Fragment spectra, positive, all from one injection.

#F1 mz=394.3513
{379.327, 2}
{378.325, 21}
{377.325, 100} = C21H45O5+
{334.301, 7}
{333.301, 26} = C19H41O4+
{196.125, 4}
{195.122, 31} = C8H19O5+
{187.026, 7}
{177.111, 5}
{151.096, 11} = C6H15O4+
{141.167, 3}
{133.083, 7}
{107.069, 25} = C4H11O3+
{89.061, 10}
Result: Likely formula C21H44O5 ([M+NH4]+, ion C21H48NO5+). Class: Organooxygen compounds. tR 7.1 min.
Chance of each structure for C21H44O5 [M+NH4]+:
- 2-[2-[2-(2-tridecoxyethoxy)ethoxy]ethoxy]ethanol, CCCCCCCCCCCCCOCCOCCOCCOCCO 24%
- 2-[2-[2-[2-(11-methyldodecoxy)ethoxy]ethoxy]ethoxy]ethanol, CC(C)CCCCCCCCCCOCCOCCOCCOCCO 10%
- CCCCCCCCCC(C)CCOCCOCCOCCOCCO (in silico) 3%
- other 63%

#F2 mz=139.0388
{139.039, 100} = C7H7O3+ precursor
{122.025, 3}
{121.029, 67} = C7H5O2+
{113.964, 2}
{110.077, 3}
Result: Likely formula C7H6O3 ([M+H]+, ion C7H7O3+). tR 3.0 min.
Chance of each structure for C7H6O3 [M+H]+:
- Salicylic acid, O=C(O)c1ccccc1O 37%
- 3-(furan-2-yl)prop-2-enoic acid, O=C(O)C=Cc1ccco1 4%
- other 59%

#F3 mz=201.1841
{201.184, 100} = C12H25O2+ precursor
{183.173, 1} = C12H23O+
{163.148, 3}
{131.105, 2}
{117.091, 5} = C6H13O2+
{115.073, 1}
{109.101, 1} = C8H13+
{103.075, 6} = C5H11O2+
{101.061, 2}
{97.100, 1} = C7H13+
{95.088, 1}
{93.071, 1} = C7H9+
{89.060, 4}
{83.085, 1} = C6H11+
Result: Ion formula C12H25O2+; adduct and structure open. Class: Fatty Acyls. tR 6.3 min.

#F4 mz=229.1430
{212.133, 13}
{211.132, 100} = C12H19O3+
{194.126, 12}
{193.117, 15}
{175.111, 16} = C12H15O+
{95.084, 14}
Result: Ion formula C12H21O4+; adduct and structure open. tR 4.4 min.

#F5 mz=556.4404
{556.440, 100}
{540.420, 13}
{539.413, 40} = C28H59O9+
{496.393, 5}
{495.390, 16} = C26H55O8+
{371.225, 7} = C16H35O9+
{327.204, 3} = C14H31O8+
{301.275, 2} = C18H37O3+
{257.246, 8} = C16H33O2+
{221.139, 4} = C10H21O5+
{177.112, 10} = C8H17O4+
{169.195, 2} = C12H25+
{133.085, 15} = C6H13O3+
{89.060, 8} = C4H9O2+
Result: Likely formula C28H58O9 ([M+NH4]+, ion C28H62NO9+). Class: Organooxygen compounds. tR 6.7 min.
Chance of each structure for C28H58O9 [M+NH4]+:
- Octaethylene glycol monododecyl ether, CCCCCCCCCCCCOCCOCCOCCOCCOCCOCCOCCOCCO 46%
- other 54%

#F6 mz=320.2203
{320.221, 18} = C19H30NO3+ precursor
{302.210, 3} = C19H28NO2+
{274.215, 6} = C18H28NO+
{240.234, 2}
{167.086, 11} = C13H11+
{166.087, 100} = C9H12NO2+
{121.086, 2}
{120.080, 18} = C8H10N+
{103.053, 2} = C8H7+
Result: Tentative: Phe-C10:0 (C19H29NO3, [M+H]+), CCCCCCCCCC(=O)NC(Cc1ccccc1)C(=O)O, or a close isomer. tR 5.8 min.

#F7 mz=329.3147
{329.316, 68} = C19H41N2O2+ precursor
{269.266, 14}
{268.263, 100} = C17H34NO+
Result: Likely formula C19H40N2O2 ([M+H]+, ion C19H41N2O2+). tR 5.4 min.
Chance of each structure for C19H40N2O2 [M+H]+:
- N,N-dimethyl-3-(tetradecanoylamino)propan-1-amine oxide, CCCCCCCCCCCCCC(=O)NCCC[N+](C)(C)[O-] 46%
- other 54%

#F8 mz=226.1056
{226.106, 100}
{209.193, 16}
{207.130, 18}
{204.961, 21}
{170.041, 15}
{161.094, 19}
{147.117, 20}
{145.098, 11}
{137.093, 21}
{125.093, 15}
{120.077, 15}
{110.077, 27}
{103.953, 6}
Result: Not annotated. tR 2.6 min.

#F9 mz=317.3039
{317.305, 21} = C19H41O3+ precursor
{282.778, 2}
{211.241, 3}
{141.162, 2}
{127.141, 2}
{108.075, 6}
{108.046, 2}
{107.070, 100} = C4H11O3+
{89.060, 25}
Result: Likely formula C19H40O3 ([M+H]+, ion C19H41O3+). tR 7.8 min.
Chance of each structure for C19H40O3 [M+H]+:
- 2-(2-pentadecoxyethoxy)ethanol, CCCCCCCCCCCCCCCOCCOCCO 50%
- 2-[2-(3,7,11-trimethyldodecoxy)ethoxy]ethanol, CC(C)CCCC(C)CCCC(C)CCOCCOCCO 4%
- other 46%

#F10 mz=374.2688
{374.274, 20}
{372.333, 5}
{357.195, 6}
{327.149, 6}
{315.116, 6}
{296.266, 6}
{266.047, 5}
{180.111, 7}
{167.088, 6}
{166.087, 100} = C9H12NO2+
{120.081, 24} = C8H10N+
{109.062, 5}
{107.048, 7} = C7H7O+
{95.086, 7} = C7H11+
Result: Likely formula C23H35NO3 ([M+H]+, ion C23H36NO3+). Class: Carboxylic acids and derivatives. tR 6.6 min.
Chance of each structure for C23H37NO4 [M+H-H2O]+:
- 3-hydroxytetradecanoyl phenylalanine, CCCCCCCCCCCC(O)CC(=O)NC(Cc1ccccc1)C(=O)O 10%
- other 90%

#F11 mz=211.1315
{211.132, 100} = C12H19O3+ precursor
{195.047, 3}
{194.125, 5}
{193.123, 44} = C12H17O2+
{165.124, 7}
{151.111, 4} = C10H15O+
{149.096, 8} = C10H13O+
{133.099, 5}
{109.099, 5}
{105.074, 6}
{97.063, 5}
Result: Likely formula C12H18O3 ([M+H]+, ion C12H19O3+). tR 4.5 min.
Chance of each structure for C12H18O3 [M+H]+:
- Jasmonic acid, CCC=CCC1C(=O)CCC1CC(=O)O 34%
- other 66%

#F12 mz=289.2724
{289.272, 15} = C17H37O3+ precursor
{183.213, 3}
{127.149, 3}
{113.129, 3}
{108.074, 6}
{107.070, 100} = C4H11O3+
{99.118, 4}
{89.060, 25}
{85.100, 5} = C6H13+
Result: Likely formula C17H36O3 ([M+H]+, ion C17H37O3+). tR 7.1 min.
Chance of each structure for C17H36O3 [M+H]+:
- 2-(2-tridecoxyethoxy)ethanol, CCCCCCCCCCCCCOCCOCCO 39%
- 2-[2-(11-methyldodecoxy)ethoxy]ethanol, CC(C)CCCCCCCCCCOCCOCCO 4%
- other 57%

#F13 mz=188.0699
{188.069, 100} = C11H10NO2+ precursor
{182.957, 2}
{173.104, 1}
{170.059, 12} = C11H8NO+
{169.090, 3}
{165.995, 1}
{159.099, 2}
{147.065, 2}
{146.060, 12} = C9H8NO+
{145.959, 3}
{144.080, 5} = C10H10N+
{143.071, 3}
{106.935, 1}
{91.055, 2} = C7H7+
Result: Ion formula C11H10NO2+; adduct and structure open. tR 1.0 min.

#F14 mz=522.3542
{522.356, 100} = C26H53NO7P+ precursor
{519.347, 6}
{506.049, 5}
{504.332, 9}
{433.931, 5}
{359.280, 4}
{340.294, 4}
{264.134, 4} = C11H23NO4P+
{237.105, 5}
{221.115, 5} = C13H17O3+
{185.076, 4}
{184.073, 46} = C5H15NO4P+
{163.113, 4}
{104.105, 22}
Result: Ion formula C26H53NO7P+; adduct and structure open. tR 6.0 min.

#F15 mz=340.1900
{340.189, 100} = C21H26NO3+ precursor
{227.109, 2}
{218.152, 1} = C14H20NO+
{180.131, 2}
{179.129, 17}
{164.108, 3} = C10H14NO+
{163.074, 1} = C10H11O2+
{162.063, 1}
{161.059, 10} = C10H9O2+
{138.090, 2} = C8H12NO+
{131.047, 4}
{113.086, 1}
{112.077, 8}
{86.094, 1}
Result: Ion formula C21H26NO3+; adduct and structure open. Class: Benzodioxoles. tR 5.9 min.

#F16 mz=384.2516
{384.255, 100} = C24H34NO3+ precursor
{324.325, 2}
{311.165, 4} = C20H23O3+
{283.172, 7}
{205.035, 2}
{175.076, 2} = C11H11O2+
{173.057, 2}
{166.120, 2}
{161.064, 3}
{147.083, 2}
{135.044, 18} = C8H7O2+
{117.068, 2} = C9H9+
{105.071, 2} = C8H9+
{95.081, 2}
Result: Ion formula C24H34NO3+; adduct and structure open. Class: Benzodioxoles. tR 6.8 min.

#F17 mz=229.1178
{229.117, 100} = C10H17N2O4+ precursor
{212.115, 3}
{211.105, 11}
{193.148, 3}
{184.118, 4}
{183.112, 51} = C9H15N2O2+
{163.969, 2}
{155.116, 2}
{135.119, 2}
{118.086, 21} = C5H12NO2+
{116.070, 47} = C5H10NO2+
{101.061, 3}
{86.097, 11} = C5H12N+
{84.049, 3}
Result: Level 3: C10H16N2O4 | [M+H]+ | Pyroglutamylvaline or isomer | O=C1CCC(C(=O)NC(C(=O)O)C(C)C)N1. Class: Organic acids and derivatives / Carboxylic acids and derivatives. tR 1.5 min.

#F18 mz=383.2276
{383.228, 68} = C18H31N4O5+ precursor
{270.180, 3}
{269.169, 17}
{268.165, 100} = C13H22N3O3+
{240.170, 22} = C12H22N3O2+
{229.155, 7} = C11H21N2O3+
{156.081, 4}
{155.082, 27} = C7H11N2O2+
{128.085, 2}
{127.083, 6}
{116.070, 7} = C5H10NO2+
{86.096, 4}
Result: Likely formula C18H30N4O5 ([M+H]+, ion C18H31N4O5+). tR 2.4 min.
Chance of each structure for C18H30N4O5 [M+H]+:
- CCC(C)C(NC(=O)C1CCCN1C(=O)CN)C(=O)N1CCCC1C(=O)O 15%
- CC(C)CC(NC(=O)C1CCCN1C(=O)CN)C(=O)N1CCCC1C(=O)O (in silico) 4%
- other 81%

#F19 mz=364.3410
{349.331, 3}
{348.318, 22}
{347.315, 100} = C20H43O4+
{341.175, 14}
{323.167, 2}
{321.155, 2}
{303.286, 3}
{285.275, 3}
{152.099, 3}
{151.096, 29} = C6H15O4+
{133.086, 9}
{107.069, 5} = C4H11O3+
{89.058, 2}
{85.098, 3}
Result: Ion formula C20H46NO4+; adduct and structure open. Another ion of the same compound would help confirm this. tR 7.5 min.

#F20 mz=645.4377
{367.187, 46}
{318.299, 17}
{306.216, 15}
{305.213, 100} = C16H33O3S+
{263.171, 19}
{249.150, 48} = C12H25O3S+
{235.139, 51}
{221.122, 33} = C10H21O3S+
{207.103, 45} = C9H19O3S+
{193.088, 40} = C8H17O3S+
{179.074, 28} = C7H15O3S+
{155.180, 16} = C11H23+
{113.131, 17} = C8H17+
{111.115, 26}
Result: Ion formula C32H69O8S2+; adduct and structure open. tR 5.4 min.

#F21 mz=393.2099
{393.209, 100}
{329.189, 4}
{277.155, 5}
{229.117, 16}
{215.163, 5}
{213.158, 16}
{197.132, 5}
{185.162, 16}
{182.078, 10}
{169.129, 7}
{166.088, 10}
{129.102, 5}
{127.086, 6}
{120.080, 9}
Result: Unknown. tR 2.4 min.

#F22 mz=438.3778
{438.380, 17} = C23H52NO6+ precursor
{423.359, 4}
{422.357, 23}
{421.353, 100} = C23H49O6+
{377.327, 15} = C21H45O5+
{315.290, 4}
{239.148, 15} = C10H23O6+
{195.122, 4} = C8H19O5+
{183.210, 2}
{177.113, 5}
{133.086, 7}
{89.059, 3}
Result: Likely formula C23H48O6 ([M+NH4]+, ion C23H52NO6+). Class: Organooxygen compounds. tR 7.1 min.
Chance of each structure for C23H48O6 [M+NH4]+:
- 2-[2-[2-[2-(2-tridecoxyethoxy)ethoxy]ethoxy]ethoxy]ethanol, CCCCCCCCCCCCCOCCOCCOCCOCCOCCO 37%
- CCCCCCCCCCC(C)COCCOCCOCCOCCOCCO (in silico) 3%
- other 60%

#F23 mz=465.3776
{465.378, 83} = C25H53O7+ precursor
{431.237, 17}
{383.312, 13} = C23H43O4+
{315.284, 8}
{284.177, 20}
{283.175, 100} = C12H27O7+
{272.267, 9}
{271.261, 7} = C17H35O2+
{221.141, 10}
{183.208, 8}
{178.118, 8}
{177.112, 19}
{133.084, 41}
{89.059, 21}
Result: Likely formula C25H52O7 ([M+H]+, ion C25H53O7+). tR 7.1 min.
Chance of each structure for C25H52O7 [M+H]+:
- CCCCCCCCCCCCCOCCOCCOCCOCCOCCOCCO 34%
- CC(C)CCCCCCCCCCOCCOCCOCCOCCOCCOCCO 13%
- other 53%

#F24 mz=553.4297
{553.431, 100} = C29H61O9+ precursor
{529.352, 19}
{371.229, 57} = C16H35O9+
{342.171, 12}
{337.165, 15}
{319.156, 35}
{315.290, 26} = C19H39O3+
{301.146, 21}
{271.263, 24} = C17H35O2+
{227.240, 12}
{221.139, 14} = C10H21O5+
{177.112, 56} = C8H17O4+
{133.086, 69} = C6H13O3+
{89.060, 20} = C4H9O2+
Result: Likely formula C29H60O9 ([M+H]+, ion C29H61O9+). Class: Organooxygen compounds. tR 7.0 min.
Chance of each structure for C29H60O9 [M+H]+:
- CCCCCCCCCCCCCOCCOCCOCCOCCOCCOCCOCCOCCO 36%
- CC(C)CCCCCCCCCCOCCOCCOCCOCCOCCOCCOCCOCCO 5%
- other 59%

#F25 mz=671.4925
{671.494, 100} = C34H71O12+ precursor
{503.302, 14} = C22H47O12+
{451.366, 6}
{353.216, 8} = C16H33O8+
{301.272, 18} = C18H37O3+
{283.257, 7}
{283.172, 10} = C12H27O7+
{257.247, 35} = C16H33O2+
{221.136, 25}
{177.112, 44} = C8H17O4+
{134.089, 6}
{133.086, 43} = C6H13O3+
{131.069, 6} = C6H11O3+
{89.057, 15}
Result: Likely formula C34H70O12 ([M+H]+, ion C34H71O12+). Class: Organooxygen compounds. tR 6.6 min.
Chance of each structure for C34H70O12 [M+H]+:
- CCCCCCCCCCCCOCCOCCOCCOCCOCCOCCOCCOCCOCCOCCOCCO 45%
- other 55%

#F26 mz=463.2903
{463.287, 30} = C24H39N4O5+ precursor
{445.287, 13}
{392.259, 10}
{333.192, 19} = C17H25N4O3+
{332.193, 45}
{249.136, 9}
{246.187, 20}
{245.185, 100} = C12H25N2O3+
{219.113, 62} = C12H15N2O2+
{211.136, 13}
{192.116, 9}
{191.118, 51} = C11H15N2O+
{120.080, 23} = C8H10N+
{86.097, 15} = C5H12N+
Result: Likely formula C24H38N4O5 ([M+H]+, ion C24H39N4O5+). tR 3.5 min.
Chance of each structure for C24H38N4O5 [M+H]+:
- CC(C)CC(NC(=O)C(CC(C)C)NC(=O)C(Cc1ccccc1)NC(=O)C(C)N)C(=O)O (in silico) 9%
- CCC(C)C(NC(=O)C(CC(C)C)NC(=O)C(Cc1ccccc1)NC(=O)C(C)N)C(=O)O (in silico) 4%
- other 87%

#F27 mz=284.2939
{243.230, 17}
{226.261, 14}
{225.256, 41} = C16H33+
{183.211, 22} = C13H27+
{155.180, 43} = C11H23+
{141.162, 44} = C10H21+
{127.147, 58} = C9H19+
{114.137, 14}
{113.133, 68} = C8H17+
{100.122, 11}
{99.115, 24}
{86.103, 12}
{85.100, 100} = C6H13+
{81.070, 9} = C6H9+
Result: Ion formula C18H38NO+; adduct and structure open. tR 8.0 min.

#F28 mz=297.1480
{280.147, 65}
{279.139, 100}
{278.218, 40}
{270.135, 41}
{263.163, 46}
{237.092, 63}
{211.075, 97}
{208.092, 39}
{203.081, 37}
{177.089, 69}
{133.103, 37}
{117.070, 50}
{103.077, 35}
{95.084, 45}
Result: No confident match or formula. tR 3.8 min.

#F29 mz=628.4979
{628.499, 100} = C32H70NO10+ precursor
{613.483, 1}
{612.478, 5}
{611.472, 19} = C32H67O10+
{567.446, 1} = C30H63O9+
{415.249, 2}
{329.304, 2} = C20H41O3+
{285.276, 3} = C18H37O2+
{241.254, 1} = C16H33O+
{221.137, 3} = C10H21O5+
{178.113, 2}
{177.111, 9} = C8H17O4+
{133.085, 13} = C6H13O3+
{89.061, 4} = C4H9O2+
Result: Likely formula C32H66O10 ([M+NH4]+, ion C32H70NO10+). Class: Organooxygen compounds. tR 7.3 min.
Chance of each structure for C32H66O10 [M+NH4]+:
- CCCCCCCCCCCCCCOCCOCCOCCOCCOCCOCCOCCOCCOCCO 47%
- other 53%

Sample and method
Source: Homo sapiens
Mass spectrometer: maXis
Preparation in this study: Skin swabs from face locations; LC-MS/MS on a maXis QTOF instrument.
Time: day 14, 88 hours after use
Material: facial skin swab
Treatment: Colgate facial cleanser
Title: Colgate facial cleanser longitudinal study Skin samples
Tags: Facial cleanser, skin, temporal
MassIVE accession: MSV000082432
